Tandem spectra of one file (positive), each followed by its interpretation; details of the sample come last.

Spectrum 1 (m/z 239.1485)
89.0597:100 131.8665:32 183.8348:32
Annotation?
Ion formula C10H23O6+; adduct and structure open. Confidence 0.95. It comes off at 17.0 min. Energy setting: 50.
Chance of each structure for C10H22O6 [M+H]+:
48% pentaethylene glycol, OCCOCCOCCOCCOCCO
52% not listed
Peak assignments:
89.0597 C4H9O2+

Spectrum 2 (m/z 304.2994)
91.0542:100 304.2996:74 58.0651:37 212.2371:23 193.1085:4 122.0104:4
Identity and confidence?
Ion formula C21H38N+; adduct and structure open. Likely class: Benzene and substituted derivatives. Confidence 1.00. It comes off at 17.1 min. Energy setting: 50.
Peak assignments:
58.0651 C3H8N+
91.0542 C7H7+
212.2371 C14H30N+
304.2996 precursor

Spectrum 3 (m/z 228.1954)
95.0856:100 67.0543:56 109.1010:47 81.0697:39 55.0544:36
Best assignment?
Ion formula C13H26NO2+; adduct and structure open. Confidence 1.00. It comes off at 17.0 min. Energy setting: 50.
Peak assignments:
55.0544 C4H7+
67.0543 C5H7+
81.0697 C6H9+
95.0856 C7H11+
109.1010 C8H13+

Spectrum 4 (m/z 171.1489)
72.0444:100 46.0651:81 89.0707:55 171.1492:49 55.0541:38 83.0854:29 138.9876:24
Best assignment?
3-Cyclohexyl-1,1-dimethylurea, CN(C)C(=O)NC1CCCCC1; C9H18N2O, [M+H]+. No standard was run. Likely class: Organic carbonic acids and derivatives. Confidence 0.92. It comes off at 17.1 min. Energy setting: 50.
Chance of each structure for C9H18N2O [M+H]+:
92% 3-Cyclohexyl-1,1-dimethylurea, CN(C)C(=O)NC1CCCCC1
8% not listed
Peak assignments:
46.0651 C2H8N+
55.0541 C4H7+
72.0444 C3H6NO+
83.0854 C6H11+ from *C1CCCCC1
89.0707 C3H9N2O+
171.1492 precursor

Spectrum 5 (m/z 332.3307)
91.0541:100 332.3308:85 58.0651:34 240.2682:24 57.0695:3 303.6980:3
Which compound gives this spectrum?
Ion formula C23H42N+; adduct and structure open. Likely class: Benzene and substituted derivatives. Confidence 1.00. It comes off at 17.0 min. Energy setting: 50.
Peak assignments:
58.0651 C3H8N+
91.0541 C7H7+
240.2682 C16H34N+
332.3308 precursor

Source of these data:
Species: Homo sapiens (uninfected)
Instrument: Thermo Orbitrap Exploris 240
Material: red blood cells
Time: 12 h
Health: uninfected
Dose: 41 µM
Sample: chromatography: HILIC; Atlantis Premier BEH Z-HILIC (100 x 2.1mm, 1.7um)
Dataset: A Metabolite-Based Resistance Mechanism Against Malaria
